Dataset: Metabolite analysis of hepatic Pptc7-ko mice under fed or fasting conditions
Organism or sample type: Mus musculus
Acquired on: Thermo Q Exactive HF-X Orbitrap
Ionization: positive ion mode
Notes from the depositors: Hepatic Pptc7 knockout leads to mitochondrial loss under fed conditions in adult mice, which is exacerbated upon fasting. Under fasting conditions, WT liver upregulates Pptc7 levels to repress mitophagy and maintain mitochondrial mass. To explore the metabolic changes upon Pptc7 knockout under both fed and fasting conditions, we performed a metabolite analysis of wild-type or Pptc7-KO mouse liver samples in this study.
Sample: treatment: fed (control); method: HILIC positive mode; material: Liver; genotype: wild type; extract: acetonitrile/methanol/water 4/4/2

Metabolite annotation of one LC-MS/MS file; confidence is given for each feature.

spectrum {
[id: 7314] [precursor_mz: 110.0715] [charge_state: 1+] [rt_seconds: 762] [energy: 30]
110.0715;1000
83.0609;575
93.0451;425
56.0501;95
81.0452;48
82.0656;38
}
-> Composition C5H8N3+; not identified further. Possibly formed in the source.
Peaks: 110.0715 C5H8N3+ (precursor); 93.0451 C5H5N2+ loss of NH3; 83.0609 C4H7N2+ loss of HCN; 81.0452 C4H5N2+ loss of CH3N; 56.0501 C3H6N+ loss of C2H2N2

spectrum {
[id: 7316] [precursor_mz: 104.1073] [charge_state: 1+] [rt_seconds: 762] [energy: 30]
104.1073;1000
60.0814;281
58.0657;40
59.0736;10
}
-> Best structure, with high confidence: Choline, C[N+](C)(C)CCO (C5H14NO, [M]+). Likely class: Organonitrogen compounds.
Ranked candidates for C5H14NO [M]+: Choline, C[N+](C)(C)CCO: 0.93; not listed: 0.07
Peaks: 104.1073 C5H14NO+ (precursor); 60.0814 C3H10N+ protonated trimethylamine; 58.0657 C3H8N+ dimethyliminium

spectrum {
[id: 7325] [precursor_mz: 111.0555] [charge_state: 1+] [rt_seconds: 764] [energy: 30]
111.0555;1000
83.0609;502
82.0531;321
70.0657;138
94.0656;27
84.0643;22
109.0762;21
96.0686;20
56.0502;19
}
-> Likely formula C5H6N2O ([M+H]+, ion C5H7N2O+). Likely class: Azoles.
Ranked candidates for C5H6N2O [M+H]+: Imidazole-4-acetaldehyde, O=CCc1c[nH]cn1: 0.47; not listed: 0.53
Peaks: 111.0555 C5H7N2O+ (precursor); 83.0609 C4H7N2+ loss of CO

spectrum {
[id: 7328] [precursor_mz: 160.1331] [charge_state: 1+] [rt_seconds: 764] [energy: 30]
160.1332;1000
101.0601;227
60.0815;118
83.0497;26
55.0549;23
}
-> Composition C8H18NO2+; not identified further.
Peaks: 160.1332 C8H18NO2+ (precursor); 101.0601 C5H9O2+ loss of C3H9N; 83.0497 C5H7O+ loss of C3H11NO; 60.0815 C3H10N+; 55.0549 C4H7+

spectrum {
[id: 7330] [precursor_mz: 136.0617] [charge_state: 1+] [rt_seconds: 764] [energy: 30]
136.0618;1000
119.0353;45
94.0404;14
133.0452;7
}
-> Composition C5H6N5+; not identified further.
Peaks: 136.0618 C5H6N5+ (precursor); 119.0353 C5H3N4+ loss of NH3; 94.0404 C4H4N3+ loss of CH2N2

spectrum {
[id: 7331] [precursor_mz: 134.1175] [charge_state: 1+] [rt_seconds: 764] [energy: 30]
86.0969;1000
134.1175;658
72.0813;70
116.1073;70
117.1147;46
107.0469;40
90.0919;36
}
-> Composition C6H16NO2+; not identified further. Likely class: Organonitrogen compounds.
Peaks: 134.1175 C6H16NO2+ (precursor); 116.1073 C6H14NO+ loss of H2O; 86.0969 C5H12N+ loss of CH4O2; 72.0813 C4H10N+ loss of C2H6O2

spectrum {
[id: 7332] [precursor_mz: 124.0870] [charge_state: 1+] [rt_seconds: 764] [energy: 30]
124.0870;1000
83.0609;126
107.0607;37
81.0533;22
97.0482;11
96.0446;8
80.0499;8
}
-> Composition C6H10N3+; not identified further. Likely class: Diazines.
Peaks: 124.0870 C6H10N3+ (precursor); 107.0607 C6H7N2+ loss of NH3; 83.0609 C4H7N2+ loss of C2H3N; 80.0499 C5H6N+ loss of CH4N2

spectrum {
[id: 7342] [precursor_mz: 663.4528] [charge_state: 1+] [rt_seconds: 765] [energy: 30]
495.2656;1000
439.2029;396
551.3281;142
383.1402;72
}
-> Putatively Tris(2,4-di-tert-butylphenyl)phosphate (C42H63O4P, [M+H]+): CC(C)(C)c1ccc(OP(=O)(Oc2ccc(C(C)(C)C)cc2C(C)(C)C)Oc2ccc(C(C)(C)C)cc2C(C)(C)C)c(C(C)(C)C)c1.
Peaks: 551.3281 C34H48O4P+; 495.2656 C30H40O4P+; 439.2029 C26H32O4P+; 383.1402 C22H24O4P+

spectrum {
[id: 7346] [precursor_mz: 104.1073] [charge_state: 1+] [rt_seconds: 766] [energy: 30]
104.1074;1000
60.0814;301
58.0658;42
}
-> Best structure, with high confidence: Choline, C[N+](C)(C)CCO (C5H14NO, [M]+). Likely class: Organonitrogen compounds.
Ranked candidates for C5H14NO [M]+: Choline, C[N+](C)(C)CCO: 0.93; not listed: 0.07
Peaks: 104.1074 C5H14NO+ (precursor); 60.0814 C3H10N+ protonated trimethylamine; 58.0658 C3H8N+ dimethyliminium

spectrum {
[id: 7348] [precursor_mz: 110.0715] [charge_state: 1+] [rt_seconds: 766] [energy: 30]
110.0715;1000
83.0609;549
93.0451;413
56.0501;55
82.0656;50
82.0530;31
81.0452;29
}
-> Composition C5H8N3+; not identified further. Possibly formed in the source.
Peaks: 110.0715 C5H8N3+ (precursor); 93.0451 C5H5N2+ loss of NH3; 83.0609 C4H7N2+ loss of HCN; 81.0452 C4H5N2+ loss of CH3N; 56.0501 C3H6N+ loss of C2H2N2

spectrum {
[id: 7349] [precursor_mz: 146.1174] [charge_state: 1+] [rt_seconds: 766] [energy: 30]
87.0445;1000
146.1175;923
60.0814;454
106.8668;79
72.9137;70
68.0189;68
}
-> Composition C7H16NO2+; not identified further.
Peaks: 146.1175 C7H16NO2+ (precursor); 87.0445 C4H7O2+ loss of C3H9N; 60.0814 C3H10N+ loss of C4H6O2

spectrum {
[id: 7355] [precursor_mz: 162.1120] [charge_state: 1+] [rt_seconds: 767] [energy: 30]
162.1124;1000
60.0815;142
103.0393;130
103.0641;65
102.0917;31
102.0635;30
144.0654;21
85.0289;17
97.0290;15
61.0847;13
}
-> Composition C7H16NO3+; not identified further.
Peaks: 162.1124 C7H16NO3+ (precursor); 103.0393 C4H7O3+ loss of C3H9N; 102.0917 C5H12NO+ loss of C2H4O2; 85.0289 C4H5O2+ loss of C3H11NO; 60.0815 C3H10N+
